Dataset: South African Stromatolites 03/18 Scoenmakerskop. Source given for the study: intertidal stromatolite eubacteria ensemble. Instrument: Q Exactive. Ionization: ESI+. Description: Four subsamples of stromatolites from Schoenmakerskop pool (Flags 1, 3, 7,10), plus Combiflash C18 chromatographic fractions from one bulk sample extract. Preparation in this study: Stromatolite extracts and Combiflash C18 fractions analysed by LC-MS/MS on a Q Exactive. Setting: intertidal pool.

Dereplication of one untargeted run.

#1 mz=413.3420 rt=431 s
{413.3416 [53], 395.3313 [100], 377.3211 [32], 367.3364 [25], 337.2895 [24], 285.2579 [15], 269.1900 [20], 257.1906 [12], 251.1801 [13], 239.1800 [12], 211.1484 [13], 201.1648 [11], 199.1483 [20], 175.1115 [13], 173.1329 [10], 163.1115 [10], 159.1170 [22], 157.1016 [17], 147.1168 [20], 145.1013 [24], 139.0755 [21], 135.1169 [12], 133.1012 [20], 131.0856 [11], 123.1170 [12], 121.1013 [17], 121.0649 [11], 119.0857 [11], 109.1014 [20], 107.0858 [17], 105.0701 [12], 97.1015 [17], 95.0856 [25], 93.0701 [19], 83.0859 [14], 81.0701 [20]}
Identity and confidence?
Composition C28H45O2+; not identified further.
Annotated peaks: 413.3416: C28H45O2+ precursor; 395.3313: C28H43O+ (loss of H2O); 377.3211: C28H41+ (loss of 2 H2O); 367.3364: C27H43+ (loss of CH2O2); 337.2895: C25H37+ (loss of C3H8O2); 285.2579: C21H33+ (loss of C7H12O2); 269.1900: C19H25O+ (loss of C9H20O); 257.1906: C18H25O+ (loss of C10H20O); 239.1800: C18H23+ (loss of C10H22O2); 211.1484: C16H19+; 201.1648: C15H21+; 199.1483: C15H19+; 175.1115: C12H15O+; 173.1329: C13H17+; 163.1115: C11H15O+; 159.1170: C12H15+; 157.1016: C12H13+; 147.1168: C11H15+; 145.1013: C11H13+; 139.0755: C8H11O2+; 135.1169: C10H15+; 133.1012: C10H13+; 131.0856: C10H11+; 123.1170: C9H15+; 121.1013: C9H13+; 121.0649: C8H9O+; 119.0857: C9H11+; 109.1014: C8H13+; 107.0858: C8H11+; 105.0701: C8H9+; 97.1015: C7H13+; 95.0856: C7H11+; 93.0701: C7H9+; 83.0859: C6H11+; 81.0701: C6H9+
Chance of each structure for C28H44O2 [M+H]+: 0.11 1alpha-hydroxyvitamin D2, C=C1C(=CC=C2CCCC3(C)C2CCC3C(C)C=CC(C)C(C)C)CC(O)CC1O; 0.89 not listed

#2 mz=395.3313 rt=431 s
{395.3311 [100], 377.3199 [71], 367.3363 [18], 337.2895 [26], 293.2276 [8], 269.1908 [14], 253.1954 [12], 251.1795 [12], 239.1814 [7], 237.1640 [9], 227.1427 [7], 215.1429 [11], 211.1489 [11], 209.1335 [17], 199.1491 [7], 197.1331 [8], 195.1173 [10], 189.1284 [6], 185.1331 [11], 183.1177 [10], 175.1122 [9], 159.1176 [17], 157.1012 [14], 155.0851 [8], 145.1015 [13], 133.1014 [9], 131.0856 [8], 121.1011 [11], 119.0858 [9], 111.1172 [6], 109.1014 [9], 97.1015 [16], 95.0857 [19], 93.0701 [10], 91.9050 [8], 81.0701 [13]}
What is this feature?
Composition C28H43O+; not identified further. Possibly an in-source product of 1.
Annotated peaks: 395.3311: C28H43O+ precursor; 377.3199: C28H41+ (loss of H2O); 367.3363: C27H43+ (loss of CO); 337.2895: C25H37+ (loss of C3H6O); 293.2276: C22H29+ (loss of C6H14O); 269.1908: C19H25O+ (loss of C9H18); 253.1954: C19H25+ (loss of C9H18O); 251.1795: C19H23+ (loss of C9H20O); 237.1640: C18H21+ (loss of C10H22O); 227.1427: C16H19O+ (loss of C12H24); 215.1429: C15H19O+ (loss of C13H24); 211.1489: C16H19+ (loss of C12H24O); 209.1335: C16H17+ (loss of C12H26O); 199.1491: C15H19+ (loss of C13H24O); 197.1331: C15H17+ (loss of C13H26O); 195.1173: C15H15+; 189.1284: C13H17O+; 185.1331: C14H17+; 183.1177: C14H15+; 175.1122: C12H15O+; 159.1176: C12H15+; 157.1012: C12H13+; 155.0851: C12H11+; 145.1015: C11H13+; 133.1014: C10H13+; 131.0856: C10H11+; 121.1011: C9H13+; 119.0858: C9H11+; 111.1172: C8H15+; 109.1014: C8H13+; 97.1015: C7H13+; 95.0857: C7H11+; 93.0701: C7H9+; 81.0701: C6H9+

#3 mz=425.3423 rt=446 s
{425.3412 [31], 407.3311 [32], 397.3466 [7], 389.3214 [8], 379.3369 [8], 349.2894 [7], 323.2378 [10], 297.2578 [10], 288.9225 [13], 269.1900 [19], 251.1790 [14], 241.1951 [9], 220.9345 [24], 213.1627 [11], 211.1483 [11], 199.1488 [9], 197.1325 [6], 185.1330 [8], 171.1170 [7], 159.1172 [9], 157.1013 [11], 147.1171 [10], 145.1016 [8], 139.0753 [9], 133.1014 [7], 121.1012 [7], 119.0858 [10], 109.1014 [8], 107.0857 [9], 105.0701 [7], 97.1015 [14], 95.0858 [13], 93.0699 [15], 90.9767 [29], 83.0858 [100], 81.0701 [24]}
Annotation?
Composition C29H45O2+; not identified further.
Annotated peaks: 425.3412: C29H45O2+ precursor; 407.3311: C29H43O+ (loss of H2O); 397.3466: C28H45O+ (loss of CO); 389.3214: C29H41+ (loss of 2 H2O); 379.3369: C28H43+ (loss of CH2O2); 349.2894: C26H37+ (loss of C3H8O2); 323.2378: C23H31O+ (loss of C6H14O); 297.2578: C22H33+ (loss of C7H12O2); 269.1900: C19H25O+ (loss of C10H20O); 251.1790: C19H23+ (loss of C10H22O2); 241.1951: C18H25+ (loss of C11H20O2); 211.1483: C16H19+; 199.1488: C15H19+; 197.1325: C15H17+; 185.1330: C14H17+; 171.1170: C13H15+; 159.1172: C12H15+; 157.1013: C12H13+; 147.1171: C11H15+; 145.1016: C11H13+; 139.0753: C8H11O2+; 133.1014: C10H13+; 121.1012: C9H13+; 119.0858: C9H11+; 109.1014: C8H13+; 107.0857: C8H11+; 105.0701: C8H9+; 97.1015: C7H13+; 95.0858: C7H11+; 93.0699: C7H9+; 83.0858: C6H11+; 81.0701: C6H9+

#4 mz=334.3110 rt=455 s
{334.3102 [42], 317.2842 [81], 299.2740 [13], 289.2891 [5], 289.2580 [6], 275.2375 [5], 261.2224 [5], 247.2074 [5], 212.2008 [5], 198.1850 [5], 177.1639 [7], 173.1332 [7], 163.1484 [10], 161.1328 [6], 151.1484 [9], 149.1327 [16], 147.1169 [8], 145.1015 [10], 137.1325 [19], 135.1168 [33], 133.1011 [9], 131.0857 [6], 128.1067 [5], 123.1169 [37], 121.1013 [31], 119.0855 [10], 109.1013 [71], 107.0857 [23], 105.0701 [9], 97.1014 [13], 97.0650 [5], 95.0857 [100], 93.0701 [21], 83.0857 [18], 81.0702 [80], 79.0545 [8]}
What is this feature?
Composition C22H40NO+; not identified further.
Annotated peaks: 334.3102: C22H40NO+ precursor; 317.2842: C22H37O+ (loss of NH3); 299.2740: C22H35+ (loss of H2O + NH3); 289.2891: C21H37+ (loss of CH3NO); 275.2375: C19H31O+ (loss of C3H9N); 261.2224: C18H29O+ (loss of C4H11N); 212.2008: C13H26NO+ (loss of C9H14); 198.1850: C12H24NO+ (loss of C10H16); 177.1639: C13H21+ (loss of C9H19NO); 173.1332: C13H17+ (loss of C9H23NO); 163.1484: C12H19+ (loss of C10H21NO); 161.1328: C12H17+ (loss of C10H23NO); 151.1484: C11H19+ (loss of C11H21NO); 149.1327: C11H17+ (loss of C11H23NO); 147.1169: C11H15+ (loss of C11H25NO); 145.1015: C11H13+ (loss of C11H27NO); 137.1325: C10H17+ (loss of C12H23NO); 135.1168: C10H15+ (loss of C12H25NO); 133.1011: C10H13+; 131.0857: C10H11+; 128.1067: C7H14NO+; 123.1169: C9H15+; 121.1013: C9H13+; 119.0855: C9H11+; 109.1013: C8H13+; 107.0857: C8H11+; 105.0701: C8H9+; 97.1014: C7H13+; 97.0650: C6H9O+; 95.0857: C7H11+; 93.0701: C7H9+; 83.0857: C6H11+; 81.0702: C6H9+; 79.0545: C6H7+

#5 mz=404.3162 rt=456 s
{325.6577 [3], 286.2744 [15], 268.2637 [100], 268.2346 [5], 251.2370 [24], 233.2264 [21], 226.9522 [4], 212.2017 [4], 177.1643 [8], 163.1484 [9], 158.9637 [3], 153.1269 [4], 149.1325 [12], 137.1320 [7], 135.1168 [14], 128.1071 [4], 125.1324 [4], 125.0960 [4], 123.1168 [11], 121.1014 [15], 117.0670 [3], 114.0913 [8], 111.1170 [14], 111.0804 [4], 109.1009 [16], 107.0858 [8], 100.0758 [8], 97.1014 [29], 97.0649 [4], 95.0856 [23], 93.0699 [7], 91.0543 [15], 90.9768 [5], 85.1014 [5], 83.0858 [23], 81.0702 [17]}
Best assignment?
C25H42NO3+; most likely C25H41NO3 as [M+H]+. No structure assigned.
Annotated peaks: 286.2744: C17H36NO2+ (loss of C8H6O); 268.2637: C17H34NO+ (loss of C8H8O2); 251.2370: C17H31O+ (loss of C8H11NO2); 233.2264: C17H29+ (loss of C8H13NO3); 177.1643: C13H21+; 163.1484: C12H19+; 153.1269: C10H17O+; 149.1325: C11H17+; 137.1320: C10H17+; 135.1168: C10H15+; 128.1071: C7H14NO+; 125.0960: C8H13O+; 123.1168: C9H15+; 121.1014: C9H13+; 114.0913: C6H12NO+; 111.1170: C8H15+; 109.1009: C8H13+; 107.0858: C8H11+; 100.0758: C5H10NO+; 97.1014: C7H13+; 95.0856: C7H11+; 93.0699: C7H9+; 91.0543: C7H7+; 85.1014: C6H13+; 83.0858: C6H11+; 81.0702: C6H9+

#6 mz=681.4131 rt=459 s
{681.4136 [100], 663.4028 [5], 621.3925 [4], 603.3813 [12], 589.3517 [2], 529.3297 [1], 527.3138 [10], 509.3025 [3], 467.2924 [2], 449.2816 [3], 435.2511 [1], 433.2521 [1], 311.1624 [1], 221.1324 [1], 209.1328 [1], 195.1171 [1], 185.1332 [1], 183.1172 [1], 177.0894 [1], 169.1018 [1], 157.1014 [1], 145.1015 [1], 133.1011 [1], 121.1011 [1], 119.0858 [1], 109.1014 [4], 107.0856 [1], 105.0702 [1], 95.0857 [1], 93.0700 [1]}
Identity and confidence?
C42H58NaO6+; most likely C42H58O6 as [M+Na]+. No structure assigned.
Annotated peaks: 681.4136: C42H58NaO6+ precursor; 663.4028: C42H56NaO5+ (loss of H2O); 621.3925: C40H54NaO4+ (loss of C2H4O2); 603.3813: C40H52NaO3+ (loss of C2H6O3); 529.3297: C33H46NaO4+ (loss of C9H12O2); 527.3138: C33H44NaO4+ (loss of C9H14O2); 509.3025: C33H42NaO3+ (loss of C9H16O3); 467.2924: C31H40NaO2+; 449.2816: C31H38NaO+; 435.2511: C26H36NaO4+; 433.2521: C30H34NaO+; 311.1624: C18H24NaO3+; 221.1324: C17H17+; 209.1328: C16H17+; 195.1171: C15H15+; 185.1332: C14H17+; 183.1172: C14H15+; 177.0894: C9H14NaO2+; 169.1018: C13H13+; 157.1014: C12H13+; 145.1015: C11H13+; 133.1011: C10H13+; 121.1011: C9H13+; 119.0858: C9H11+; 109.1014: C8H13+; 107.0856: C8H11+; 105.0702: C8H9+; 95.0857: C7H11+; 93.0700: C7H9+
Chance of each structure for C42H58O6 [M+Na]+: 0.30 Fucoxanthin, CC(=O)OC1CC(C)(C)C(=C=CC(C)=CC=CC(C)=CC=CC=C(C)C=CC=C(C)C(=O)CC23OC2(C)CC(O)CC3(C)C)C(C)(O)C1; 0.70 not listed

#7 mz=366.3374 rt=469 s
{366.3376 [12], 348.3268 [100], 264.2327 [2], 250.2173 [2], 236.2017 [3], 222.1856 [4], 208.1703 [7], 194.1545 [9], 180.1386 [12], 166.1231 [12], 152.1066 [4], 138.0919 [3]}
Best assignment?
C23H44NO2+; most likely C23H43NO2 as [M+H]+. No structure assigned.
Annotated peaks: 366.3376: C23H44NO2+ precursor; 348.3268: C23H42NO+ (loss of H2O); 208.1703: C13H22NO+ (loss of C10H22O); 194.1545: C12H20NO+ (loss of C11H24O); 180.1386: C11H18NO+ (loss of C12H26O); 166.1231: C10H16NO+; 152.1066: C9H14NO+

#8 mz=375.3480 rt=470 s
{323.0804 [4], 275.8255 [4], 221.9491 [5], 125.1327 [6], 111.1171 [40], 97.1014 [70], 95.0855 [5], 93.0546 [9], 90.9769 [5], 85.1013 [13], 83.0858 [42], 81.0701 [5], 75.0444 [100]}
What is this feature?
C22H47O4+; most likely C22H46O4 as [M+H]+. No structure assigned.
Annotated peaks: 125.1327: C9H17+; 111.1171: C8H15+; 97.1014: C7H13+; 95.0855: C7H11+; 93.0546: C3H9O3+; 85.1013: C6H13+; 83.0858: C6H11+; 81.0701: C6H9+; 75.0444: C3H7O2+
Chance of each structure for C22H46O4 [M+H]+: 0.14 1-o-(2r-hydroxy-nonadecyl)-glycerol, CCCCCCCCCCCCCCCCCC(O)COCC(O)CO; 0.86 not listed

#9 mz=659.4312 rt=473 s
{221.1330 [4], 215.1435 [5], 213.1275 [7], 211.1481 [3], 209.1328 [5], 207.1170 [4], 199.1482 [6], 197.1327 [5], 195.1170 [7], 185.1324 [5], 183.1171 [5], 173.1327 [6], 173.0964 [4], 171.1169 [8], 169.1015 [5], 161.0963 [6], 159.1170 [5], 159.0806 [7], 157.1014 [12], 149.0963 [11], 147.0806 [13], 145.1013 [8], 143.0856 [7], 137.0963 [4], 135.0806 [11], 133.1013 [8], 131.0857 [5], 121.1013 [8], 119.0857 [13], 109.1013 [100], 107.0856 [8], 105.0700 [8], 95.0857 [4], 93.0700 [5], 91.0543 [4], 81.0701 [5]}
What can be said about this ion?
Level 2: Fucoxanthin | C42H58O6 | [M+H]+ | CC(=O)OC1CC(C)(C)C(=C=CC(C)=CC=CC(C)=CC=CC=C(C)C=CC=C(C)C(=O)CC23OC2(C)CC(O)CC3(C)C)C(C)(O)C1.
Annotated peaks: 221.1330: C17H17+; 215.1435: C15H19O+; 213.1275: C15H17O+; 211.1481: C16H19+; 209.1328: C16H17+; 207.1170: C16H15+; 199.1482: C15H19+; 197.1327: C15H17+; 195.1170: C15H15+; 185.1324: C14H17+; 183.1171: C14H15+; 173.1327: C13H17+; 173.0964: C12H13O+; 171.1169: C13H15+; 169.1015: C13H13+; 161.0963: C11H13O+; 159.1170: C12H15+; 159.0806: C11H11O+; 157.1014: C12H13+; 149.0963: C10H13O+; 147.0806: C10H11O+; 145.1013: C11H13+; 143.0856: C11H11+; 137.0963: C9H13O+; 135.0806: C9H11O+; 133.1013: C10H13+; 131.0857: C10H11+; 121.1013: C9H13+; 119.0857: C9H11+; 109.1013: C8H13+; 107.0856: C8H11+; 105.0700: C8H9+; 95.0857: C7H11+; 93.0700: C7H9+; 81.0701: C6H9+

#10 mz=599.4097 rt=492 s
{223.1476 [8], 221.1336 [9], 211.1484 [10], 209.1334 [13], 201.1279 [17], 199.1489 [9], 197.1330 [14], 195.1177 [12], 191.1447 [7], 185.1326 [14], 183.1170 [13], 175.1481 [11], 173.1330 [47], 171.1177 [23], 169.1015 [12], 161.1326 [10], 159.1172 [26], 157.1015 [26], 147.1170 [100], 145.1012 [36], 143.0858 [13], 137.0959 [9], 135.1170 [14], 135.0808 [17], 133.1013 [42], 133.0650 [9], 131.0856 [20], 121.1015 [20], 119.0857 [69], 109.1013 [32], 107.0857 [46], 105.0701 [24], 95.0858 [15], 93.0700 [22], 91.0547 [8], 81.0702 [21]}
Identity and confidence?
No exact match. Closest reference: Astaxanthin, CC(C=CC=C(C)C=CC1C(C)C(=O)C(=O)CC1(C)C)=CC=CC=C(C)C=CC=C(C)C=CC1C(C)C(=O)C(=O)CC1(C)C ([M+H]+ 597.3938), shifted by +2.0157 (+H2). That gives C40H54O4 ([M+H]+). Reads as two more hydrogens (a reduced form). The formula is firmer than the structure.
Annotated peaks: 223.1476: C17H19+; 221.1336: C17H17+; 211.1484: C16H19+; 209.1334: C16H17+; 201.1279: C14H17O+; 199.1489: C15H19+; 197.1330: C15H17+; 195.1177: C15H15+; 185.1326: C14H17+; 183.1170: C14H15+; 175.1481: C13H19+; 173.1330: C13H17+; 171.1177: C13H15+; 169.1015: C13H13+; 161.1326: C12H17+; 159.1172: C12H15+; 157.1015: C12H13+; 147.1170: C11H15+; 145.1012: C11H13+; 143.0858: C11H11+; 137.0959: C9H13O+; 135.1170: C10H15+; 135.0808: C9H11O+; 133.1013: C10H13+; 133.0650: C9H9O+; 131.0856: C10H11+; 121.1015: C9H13+; 119.0857: C9H11+; 109.1013: C8H13+; 107.0857: C8H11+; 105.0701: C8H9+; 95.0858: C7H11+; 93.0700: C7H9+; 81.0702: C6H9+

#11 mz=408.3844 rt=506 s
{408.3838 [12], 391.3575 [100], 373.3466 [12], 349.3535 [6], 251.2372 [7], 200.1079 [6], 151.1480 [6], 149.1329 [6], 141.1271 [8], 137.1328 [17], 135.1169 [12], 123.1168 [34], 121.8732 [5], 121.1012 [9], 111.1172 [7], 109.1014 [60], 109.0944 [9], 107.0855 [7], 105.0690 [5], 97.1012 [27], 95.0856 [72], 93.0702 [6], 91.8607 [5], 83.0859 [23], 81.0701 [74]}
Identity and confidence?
Composition C26H50NO2+; not identified further.
Annotated peaks: 408.3838: C26H50NO2+ precursor; 391.3575: C26H47O2+ (loss of NH3); 373.3466: C26H45O+ (loss of H2O + NH3); 251.2372: C17H31O+ (loss of C9H19NO); 151.1480: C11H19+; 149.1329: C11H17+; 141.1271: C9H17O+; 137.1328: C10H17+; 135.1169: C10H15+; 123.1168: C9H15+; 121.1012: C9H13+; 111.1172: C8H15+; 109.1014: C8H13+; 107.0855: C8H11+; 105.0690: C8H9+; 97.1012: C7H13+; 95.0856: C7H11+; 93.0702: C7H9+; 83.0859: C6H11+; 81.0701: C6H9+

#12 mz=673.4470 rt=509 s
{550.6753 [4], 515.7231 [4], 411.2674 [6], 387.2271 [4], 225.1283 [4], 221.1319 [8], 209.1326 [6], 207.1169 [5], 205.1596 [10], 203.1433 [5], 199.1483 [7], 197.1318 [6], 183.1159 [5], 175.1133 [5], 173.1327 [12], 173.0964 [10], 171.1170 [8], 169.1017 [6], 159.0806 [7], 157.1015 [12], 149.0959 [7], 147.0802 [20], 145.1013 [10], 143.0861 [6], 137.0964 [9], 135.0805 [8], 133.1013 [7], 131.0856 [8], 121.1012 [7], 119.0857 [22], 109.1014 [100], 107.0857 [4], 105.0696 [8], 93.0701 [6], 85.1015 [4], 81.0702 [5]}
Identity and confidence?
C43H61O6+; most likely C43H60O6 as [M+H]+. No structure assigned.
Annotated peaks: 411.2674: C30H35O+; 221.1319: C17H17+; 209.1326: C16H17+; 207.1169: C16H15+; 205.1596: C14H21O+; 203.1433: C14H19O+; 199.1483: C15H19+; 197.1318: C15H17+; 173.1327: C13H17+; 173.0964: C12H13O+; 171.1170: C13H15+; 169.1017: C13H13+; 159.0806: C11H11O+; 157.1015: C12H13+; 149.0959: C10H13O+; 147.0802: C10H11O+; 145.1013: C11H13+; 143.0861: C11H11+; 137.0964: C9H13O+; 135.0805: C9H11O+; 133.1013: C10H13+; 131.0856: C10H11+; 121.1012: C9H13+; 119.0857: C9H11+; 109.1014: C8H13+; 107.0857: C8H11+; 105.0696: C8H9+; 93.0701: C7H9+; 85.1015: C6H13+; 81.0702: C6H9+
